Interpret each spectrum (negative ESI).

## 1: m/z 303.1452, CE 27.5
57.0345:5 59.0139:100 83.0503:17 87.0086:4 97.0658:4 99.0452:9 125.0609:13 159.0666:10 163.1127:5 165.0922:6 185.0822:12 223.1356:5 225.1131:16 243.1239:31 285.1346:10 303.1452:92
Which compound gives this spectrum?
The ion is C14H23O7-. (p = 1.00).
Peaks: 303.1452 = C14H23O7- (precursor); 285.1346 = C14H21O6- (H2O lost); 243.1239 = C12H19O5- (C2H4O2 lost); 225.1131 = C12H17O4- (C2H6O3 lost); 185.0822 = C9H13O4-; 165.0922 = C10H13O2-; 163.1127 = C11H15O-; 159.0666 = C7H11O4-; 125.0609 = C7H9O2-; 99.0452 = C5H7O2-; 97.0658 = C6H9O-; 87.0086 = C3H3O3-; 83.0503 = C5H7O-; 59.0139 = C2H3O2-; 57.0345 = C3H5O-

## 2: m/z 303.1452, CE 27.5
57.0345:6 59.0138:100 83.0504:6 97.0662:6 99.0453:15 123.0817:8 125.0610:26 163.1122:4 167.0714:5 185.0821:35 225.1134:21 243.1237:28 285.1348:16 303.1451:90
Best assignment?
The ion is C14H23O7-. (p = 1.00).
Peaks: 303.1451 = C14H23O7- (precursor); 285.1348 = C14H21O6- (H2O lost); 243.1237 = C12H19O5- (C2H4O2 lost); 225.1134 = C12H17O4- (C2H6O3 lost); 185.0821 = C9H13O4-; 167.0714 = C9H11O3-; 125.0610 = C7H9O2-; 123.0817 = C8H11O-; 99.0453 = C5H7O2-; 97.0662 = C6H9O-; 83.0504 = C5H7O-; 59.0138 = C2H3O2-; 57.0345 = C3H5O-

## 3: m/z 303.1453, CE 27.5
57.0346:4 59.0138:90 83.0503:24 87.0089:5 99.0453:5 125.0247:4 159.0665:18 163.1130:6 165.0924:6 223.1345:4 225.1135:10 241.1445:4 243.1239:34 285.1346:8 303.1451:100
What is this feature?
The ion is C14H23O7-. (p = 1.00).
Peaks: 303.1451 = C14H23O7- (precursor); 285.1346 = C14H21O6- (H2O lost); 243.1239 = C12H19O5- (C2H4O2 lost); 241.1445 = C13H21O4- (CH2O3 lost); 225.1135 = C12H17O4- (C2H6O3 lost); 223.1345 = C13H19O3- (CH4O4 lost); 165.0924 = C10H13O2-; 163.1130 = C11H15O-; 159.0665 = C7H11O4-; 125.0247 = C6H5O3-; 99.0453 = C5H7O2-; 87.0089 = C3H3O3-; 83.0503 = C5H7O-; 59.0138 = C2H3O2-; 57.0346 = C3H5O-

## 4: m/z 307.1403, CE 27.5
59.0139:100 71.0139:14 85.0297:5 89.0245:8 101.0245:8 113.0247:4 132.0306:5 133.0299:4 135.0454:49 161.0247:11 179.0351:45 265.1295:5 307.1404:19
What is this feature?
C13H23O8-; most likely C13H24O8 as [M-H]-. No structure assigned. (p = 0.97).
Peaks: 307.1404 = C13H23O8- (precursor); 265.1295 = C11H21O7- (C2H2O lost); 161.0247 = C9H5O3-; 135.0454 = C8H7O2-; 133.0299 = C8H5O2-; 113.0247 = C5H5O3-; 101.0245 = C4H5O3-; 89.0245 = C3H5O3-; 85.0297 = C4H5O2-; 71.0139 = C3H3O2-; 59.0139 = C2H3O2-

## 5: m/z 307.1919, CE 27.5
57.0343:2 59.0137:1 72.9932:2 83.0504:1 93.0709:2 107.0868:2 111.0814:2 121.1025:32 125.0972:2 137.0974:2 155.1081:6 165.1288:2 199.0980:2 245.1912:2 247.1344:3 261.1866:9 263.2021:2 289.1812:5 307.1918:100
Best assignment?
The ion is C18H27O4-. (p = 0.99).
Peaks: 307.1918 = C18H27O4- (precursor); 289.1812 = C18H25O3- (H2O lost); 263.2021 = C17H27O2- (CO2 lost); 261.1866 = C17H25O2- (CH2O2 lost); 247.1344 = C15H19O3- (C3H8O lost); 245.1912 = C17H25O- (CH2O3 lost); 199.0980 = C10H15O4-; 165.1288 = C11H17O-; 155.1081 = C9H15O2-; 137.0974 = C9H13O-; 125.0972 = C8H13O-; 121.1025 = C9H13-; 111.0814 = C7H11O-; 107.0868 = C8H11-; 93.0709 = C7H9-; 83.0504 = C5H7O-; 72.9932 = C2HO3-; 59.0137 = C2H3O2-; 57.0343 = C3H5O-

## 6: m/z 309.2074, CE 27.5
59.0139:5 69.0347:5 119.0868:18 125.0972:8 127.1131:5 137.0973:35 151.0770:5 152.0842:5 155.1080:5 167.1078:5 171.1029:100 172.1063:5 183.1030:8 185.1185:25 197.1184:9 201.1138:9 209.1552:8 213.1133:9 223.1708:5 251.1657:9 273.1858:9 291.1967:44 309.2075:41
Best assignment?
The ion is C18H29O4-. (p = 1.00).
Peaks: 309.2075 = C18H29O4- (precursor); 291.1967 = C18H27O3- (H2O lost); 273.1858 = C18H25O2- (2 H2O lost); 251.1657 = C15H23O3- (C3H6O lost); 223.1708 = C14H23O2- (C4H6O2 lost); 213.1133 = C11H17O4- (C7H12 lost); 209.1552 = C13H21O2-; 201.1138 = C10H17O4-; 197.1184 = C11H17O3-; 185.1185 = C10H17O3-; 183.1030 = C10H15O3-; 171.1029 = C9H15O3-; 167.1078 = C10H15O2-; 155.1080 = C9H15O2-; 151.0770 = C9H11O2-; 137.0973 = C9H13O-; 127.1131 = C8H15O-; 125.0972 = C8H13O-; 119.0868 = C9H11-; 69.0347 = C4H5O-; 59.0139 = C2H3O2-

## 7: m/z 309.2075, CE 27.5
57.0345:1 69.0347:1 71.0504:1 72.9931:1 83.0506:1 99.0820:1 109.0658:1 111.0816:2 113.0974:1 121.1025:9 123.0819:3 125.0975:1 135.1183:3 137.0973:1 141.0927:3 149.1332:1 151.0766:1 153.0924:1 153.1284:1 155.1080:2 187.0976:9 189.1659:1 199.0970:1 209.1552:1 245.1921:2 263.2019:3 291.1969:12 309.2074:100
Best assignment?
The ion is C18H29O4-. (p = 1.00).
Peaks: 309.2074 = C18H29O4- (precursor); 291.1969 = C18H27O3- (H2O lost); 263.2019 = C17H27O2- (CH2O2 lost); 245.1921 = C17H25O- (CH2O2 + H2O lost); 209.1552 = C13H21O2-; 189.1659 = C14H21-; 187.0976 = C9H15O4-; 155.1080 = C9H15O2-; 153.1284 = C10H17O-; 153.0924 = C9H13O2-; 151.0766 = C9H11O2-; 149.1332 = C11H17-; 141.0927 = C8H13O2-; 137.0973 = C9H13O-; 135.1183 = C10H15-; 125.0975 = C8H13O-; 123.0819 = C8H11O-; 121.1025 = C9H13-; 113.0974 = C7H13O-; 111.0816 = C7H11O-; 109.0658 = C7H9O-; 99.0820 = C6H11O-; 83.0506 = C5H7O-; 72.9931 = C2HO3-; 71.0504 = C4H7O-; 69.0347 = C4H5O-; 57.0345 = C3H5O-

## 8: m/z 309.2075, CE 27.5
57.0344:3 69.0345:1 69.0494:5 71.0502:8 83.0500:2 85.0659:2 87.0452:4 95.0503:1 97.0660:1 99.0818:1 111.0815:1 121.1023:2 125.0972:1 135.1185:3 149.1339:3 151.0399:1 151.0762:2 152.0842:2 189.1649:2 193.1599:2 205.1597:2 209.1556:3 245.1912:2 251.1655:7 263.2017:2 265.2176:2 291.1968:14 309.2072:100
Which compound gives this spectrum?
The ion is C18H29O4-. (p = 1.00).
Peaks: 309.2072 = C18H29O4- (precursor); 291.1968 = C18H27O3- (H2O lost); 265.2176 = C17H29O2- (CO2 lost); 263.2017 = C17H27O2- (CH2O2 lost); 251.1655 = C15H23O3- (C3H6O lost); 245.1912 = C17H25O- (CH2O2 + H2O lost); 209.1556 = C13H21O2-; 205.1597 = C14H21O-; 193.1599 = C13H21O-; 189.1649 = C14H21-; 152.0842 = C9H12O2-•; 151.0762 = C9H11O2-; 151.0399 = C8H7O3-; 149.1339 = C11H17-; 135.1185 = C10H15-; 125.0972 = C8H13O-; 121.1023 = C9H13-; 111.0815 = C7H11O-; 99.0818 = C6H11O-; 97.0660 = C6H9O-; 95.0503 = C6H7O-; 87.0452 = C4H7O2-; 85.0659 = C5H9O-; 83.0500 = C5H7O-; 71.0502 = C4H7O-; 69.0345 = C4H5O-; 57.0344 = C3H5O-

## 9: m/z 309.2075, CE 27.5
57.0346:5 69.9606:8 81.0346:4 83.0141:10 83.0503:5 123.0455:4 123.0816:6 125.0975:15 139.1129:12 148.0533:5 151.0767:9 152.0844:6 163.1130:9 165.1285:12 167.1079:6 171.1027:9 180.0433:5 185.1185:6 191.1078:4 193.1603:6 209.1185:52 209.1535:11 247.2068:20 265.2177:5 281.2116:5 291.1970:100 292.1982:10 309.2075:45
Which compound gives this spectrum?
The ion is C18H29O4-. (p = 1.00).
Peaks: 309.2075 = C18H29O4- (precursor); 291.1970 = C18H27O3- (H2O lost); 265.2177 = C17H29O2- (CO2 lost); 247.2068 = C17H27O- (CH2O3 lost); 209.1185 = C12H17O3-; 193.1603 = C13H21O-; 191.1078 = C12H15O2-; 185.1185 = C10H17O3-; 171.1027 = C9H15O3-; 167.1079 = C10H15O2-; 165.1285 = C11H17O-; 163.1130 = C11H15O-; 151.0767 = C9H11O2-; 139.1129 = C9H15O-; 125.0975 = C8H13O-; 123.0816 = C8H11O-; 123.0455 = C7H7O2-; 83.0503 = C5H7O-; 83.0141 = C4H3O2-; 81.0346 = C5H5O-; 57.0346 = C3H5O-

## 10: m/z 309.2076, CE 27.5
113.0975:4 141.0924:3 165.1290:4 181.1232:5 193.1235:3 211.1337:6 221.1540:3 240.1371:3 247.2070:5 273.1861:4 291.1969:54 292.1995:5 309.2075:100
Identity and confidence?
The ion is C18H29O4-. (p = 1.00).
Peaks: 309.2075 = C18H29O4- (precursor); 291.1969 = C18H27O3- (H2O lost); 273.1861 = C18H25O2- (2 H2O lost); 247.2070 = C17H27O- (CH2O3 lost); 211.1337 = C12H19O3- (C6H10O lost); 193.1235 = C12H17O2-; 181.1232 = C11H17O2-; 165.1290 = C11H17O-; 141.0924 = C8H13O2-; 113.0975 = C7H13O-

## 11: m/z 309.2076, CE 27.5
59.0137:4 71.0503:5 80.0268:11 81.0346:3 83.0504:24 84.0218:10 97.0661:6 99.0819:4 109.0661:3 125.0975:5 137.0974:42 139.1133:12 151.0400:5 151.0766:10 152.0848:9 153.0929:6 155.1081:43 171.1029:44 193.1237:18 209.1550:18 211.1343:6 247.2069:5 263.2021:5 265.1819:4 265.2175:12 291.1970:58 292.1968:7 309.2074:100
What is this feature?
The ion is C18H29O4-. (p = 1.00).
Peaks: 309.2074 = C18H29O4- (precursor); 291.1970 = C18H27O3- (H2O lost); 265.2175 = C17H29O2- (CO2 lost); 265.1819 = C16H25O3- (C2H4O lost); 263.2021 = C17H27O2- (CH2O2 lost); 247.2069 = C17H27O- (CH2O3 lost); 211.1343 = C12H19O3- (C6H10O lost); 209.1550 = C13H21O2-; 193.1237 = C12H17O2-; 171.1029 = C9H15O3-; 155.1081 = C9H15O2-; 153.0929 = C9H13O2-; 152.0848 = C9H12O2-•; 151.0766 = C9H11O2-; 151.0400 = C8H7O3-; 139.1133 = C9H15O-; 137.0974 = C9H13O-; 125.0975 = C8H13O-; 109.0661 = C7H9O-; 99.0819 = C6H11O-; 97.0661 = C6H9O-; 83.0504 = C5H7O-; 81.0346 = C5H5O-; 80.0268 = C5H4O-•; 71.0503 = C4H7O-; 59.0137 = C2H3O2-

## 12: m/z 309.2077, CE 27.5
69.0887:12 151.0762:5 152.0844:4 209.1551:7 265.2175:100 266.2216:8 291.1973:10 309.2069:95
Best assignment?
The ion is C18H29O4-. (p = 1.00).
Peaks: 309.2069 = C18H29O4- (precursor); 291.1973 = C18H27O3- (H2O lost); 265.2175 = C17H29O2- (CO2 lost); 209.1551 = C13H21O2-; 151.0762 = C9H11O2-

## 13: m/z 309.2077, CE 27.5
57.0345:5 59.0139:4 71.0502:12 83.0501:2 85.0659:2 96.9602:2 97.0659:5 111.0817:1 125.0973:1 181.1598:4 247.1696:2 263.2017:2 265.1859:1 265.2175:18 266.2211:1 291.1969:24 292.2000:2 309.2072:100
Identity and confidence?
The ion is C18H29O4-. (p = 1.00).
Peaks: 309.2072 = C18H29O4- (precursor); 291.1969 = C18H27O3- (H2O lost); 265.2175 = C17H29O2- (CO2 lost); 263.2017 = C17H27O2- (CH2O2 lost); 181.1598 = C12H21O-; 125.0973 = C8H13O-; 111.0817 = C7H11O-; 97.0659 = C6H9O-; 85.0659 = C5H9O-; 83.0501 = C5H7O-; 71.0502 = C4H7O-; 59.0139 = C2H3O2-; 57.0345 = C3H5O-

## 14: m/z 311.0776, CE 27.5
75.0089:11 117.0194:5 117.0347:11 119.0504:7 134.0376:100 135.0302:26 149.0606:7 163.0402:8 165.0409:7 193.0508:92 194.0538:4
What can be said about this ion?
Level 3: related to the [M-H]- ion of feruloyl malate, COc1cc(C=CC(=O)OC(CC(=O)O)C(=O)O)ccc1O, with +H2 (+2.0157 Da). 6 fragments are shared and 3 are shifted. Ion C14H15O8-, neutral C14H16O8. Probably two more hydrogens (a reduced form); the site is not known. The scaffold is a hypothesis.
Peaks: 193.0508 = C10H9O4-; 149.0606 = C9H9O2-; 135.0302 = C4H7O5-; 134.0376 = C8H6O2-•; 119.0504 = C8H7O-; 117.0347 = C8H5O-; 117.0194 = C4H5O4-; 75.0089 = C2H3O3-

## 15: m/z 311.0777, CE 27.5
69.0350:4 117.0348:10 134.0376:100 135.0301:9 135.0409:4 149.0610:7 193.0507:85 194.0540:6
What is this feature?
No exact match. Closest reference: feruloyl malate, COc1cc(C=CC(=O)OC(CC(=O)O)C(=O)O)ccc1O ([M-H]- 309.0616), shifted by +2.0157 (+H2). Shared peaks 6, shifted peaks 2. That gives C14H16O8 ([M-H]-). Probably two more hydrogens (a reduced form); the site is not known.
Peaks: 193.0507 = C10H9O4-; 149.0610 = C9H9O2-; 135.0301 = C4H7O5-; 134.0376 = C8H6O2-•; 117.0348 = C8H5O-

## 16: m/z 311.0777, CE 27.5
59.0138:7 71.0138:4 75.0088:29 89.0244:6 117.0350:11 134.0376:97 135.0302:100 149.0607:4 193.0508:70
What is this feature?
Level 3: related to the [M-H]- ion of feruloyl malate, COc1cc(C=CC(=O)OC(CC(=O)O)C(=O)O)ccc1O, with +H2 (+2.0157 Da). (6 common, 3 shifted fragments) Likely C14H16O8, observed as [M-H]-. Probably two more hydrogens (a reduced form); the site is not known. The link is tentative.
Peaks: 193.0508 = C10H9O4-; 149.0607 = C9H9O2-; 135.0302 = C4H7O5-; 134.0376 = C8H6O2-•; 117.0350 = C8H5O-; 75.0088 = C2H3O3-; 71.0138 = C3H3O2-

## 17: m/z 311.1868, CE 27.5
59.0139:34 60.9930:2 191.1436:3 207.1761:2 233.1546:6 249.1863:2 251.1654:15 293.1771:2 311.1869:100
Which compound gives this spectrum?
The ion is C17H27O5-. (p = 1.00).
Peaks: 311.1869 = C17H27O5- (precursor); 293.1771 = C17H25O4- (H2O lost); 251.1654 = C15H23O3- (C2H4O2 lost); 249.1863 = C16H25O2- (CH2O3 lost); 233.1546 = C15H21O2- (C2H6O3 lost); 207.1761 = C14H23O-; 191.1436 = C13H19O-; 60.9930 = CHO3-; 59.0139 = C2H3O2-

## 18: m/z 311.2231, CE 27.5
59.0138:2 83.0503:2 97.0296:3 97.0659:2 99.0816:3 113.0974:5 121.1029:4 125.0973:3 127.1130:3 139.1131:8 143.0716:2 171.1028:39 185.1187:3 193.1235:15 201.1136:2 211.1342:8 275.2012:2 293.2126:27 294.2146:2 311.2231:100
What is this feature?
The ion is C18H31O4-. (p = 1.00).
Peaks: 311.2231 = C18H31O4- (precursor); 293.2126 = C18H29O3- (H2O lost); 211.1342 = C12H19O3-; 201.1136 = C10H17O4-; 193.1235 = C12H17O2-; 185.1187 = C10H17O3-; 171.1028 = C9H15O3-; 143.0716 = C7H11O3-; 139.1131 = C9H15O-; 127.1130 = C8H15O-; 125.0973 = C8H13O-; 121.1029 = C9H13-; 113.0974 = C7H13O-; 99.0816 = C6H11O-; 97.0659 = C6H9O-; 97.0296 = C5H5O2-; 83.0503 = C5H7O-; 59.0138 = C2H3O2-

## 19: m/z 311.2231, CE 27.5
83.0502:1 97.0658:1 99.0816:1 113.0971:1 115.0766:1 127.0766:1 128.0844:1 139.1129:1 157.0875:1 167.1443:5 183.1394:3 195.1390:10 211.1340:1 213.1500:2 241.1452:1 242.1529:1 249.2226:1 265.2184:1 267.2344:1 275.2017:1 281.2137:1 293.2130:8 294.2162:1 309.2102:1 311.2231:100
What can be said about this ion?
The ion is C18H31O4-. (p = 1.00).
Peaks: 311.2231 = C18H31O4- (precursor); 293.2130 = C18H29O3- (H2O lost); 281.2137 = C17H29O3- (CH2O lost); 275.2017 = C18H27O2- (2 H2O lost); 267.2344 = C17H31O2- (CO2 lost); 265.2184 = C17H29O2- (CH2O2 lost); 249.2226 = C17H29O- (CH2O3 lost); 241.1452 = C13H21O4- (C5H10 lost); 213.1500 = C12H21O3- (C6H10O lost); 211.1340 = C12H19O3-; 195.1390 = C12H19O2-; 183.1394 = C11H19O2-; 167.1443 = C11H19O-; 157.0875 = C8H13O3-; 139.1129 = C9H15O-; 127.0766 = C7H11O2-; 115.0766 = C6H11O2-; 113.0971 = C7H13O-; 99.0816 = C6H11O-; 97.0658 = C6H9O-; 83.0502 = C5H7O-

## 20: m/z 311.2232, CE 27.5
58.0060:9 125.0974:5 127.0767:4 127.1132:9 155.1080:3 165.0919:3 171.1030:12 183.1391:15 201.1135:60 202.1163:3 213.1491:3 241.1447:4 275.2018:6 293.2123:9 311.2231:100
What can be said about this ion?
The ion is C18H31O4-. Likely class: Fatty Acyls. (p = 1.00).
Peaks: 311.2231 = C18H31O4- (precursor); 293.2123 = C18H29O3- (H2O lost); 275.2018 = C18H27O2- (2 H2O lost); 241.1447 = C13H21O4- (C5H10 lost); 201.1135 = C10H17O4-; 183.1391 = C11H19O2-; 171.1030 = C9H15O3-; 165.0919 = C10H13O2-; 155.1080 = C9H15O2-; 127.1132 = C8H15O-; 127.0767 = C7H11O2-; 125.0974 = C8H13O-

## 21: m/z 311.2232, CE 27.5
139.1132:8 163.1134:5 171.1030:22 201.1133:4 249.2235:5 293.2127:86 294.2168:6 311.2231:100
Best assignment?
The ion is C18H31O4-. Likely class: Fatty Acyls. (p = 1.00).
Peaks: 311.2231 = C18H31O4- (precursor); 293.2127 = C18H29O3- (H2O lost); 249.2235 = C17H29O- (CH2O3 lost); 201.1133 = C10H17O4-; 171.1030 = C9H15O3-; 163.1134 = C11H15O-; 139.1132 = C9H15O-

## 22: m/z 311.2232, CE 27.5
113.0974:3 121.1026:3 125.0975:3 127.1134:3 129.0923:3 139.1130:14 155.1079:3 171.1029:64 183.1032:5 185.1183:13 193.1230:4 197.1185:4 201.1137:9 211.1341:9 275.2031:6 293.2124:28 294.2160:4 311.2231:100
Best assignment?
The ion is C18H31O4-. (p = 1.00).
Peaks: 311.2231 = C18H31O4- (precursor); 293.2124 = C18H29O3- (H2O lost); 275.2031 = C18H27O2- (2 H2O lost); 211.1341 = C12H19O3-; 201.1137 = C10H17O4-; 197.1185 = C11H17O3-; 193.1230 = C12H17O2-; 185.1183 = C10H17O3-; 183.1032 = C10H15O3-; 171.1029 = C9H15O3-; 155.1079 = C9H15O2-; 139.1130 = C9H15O-; 129.0923 = C7H13O2-; 127.1134 = C8H15O-; 125.0975 = C8H13O-; 121.1026 = C9H13-; 113.0974 = C7H13O-

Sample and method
Source given for the study: Platycodon grandiflorus
Mass spectrometer: Q Exactive
Study: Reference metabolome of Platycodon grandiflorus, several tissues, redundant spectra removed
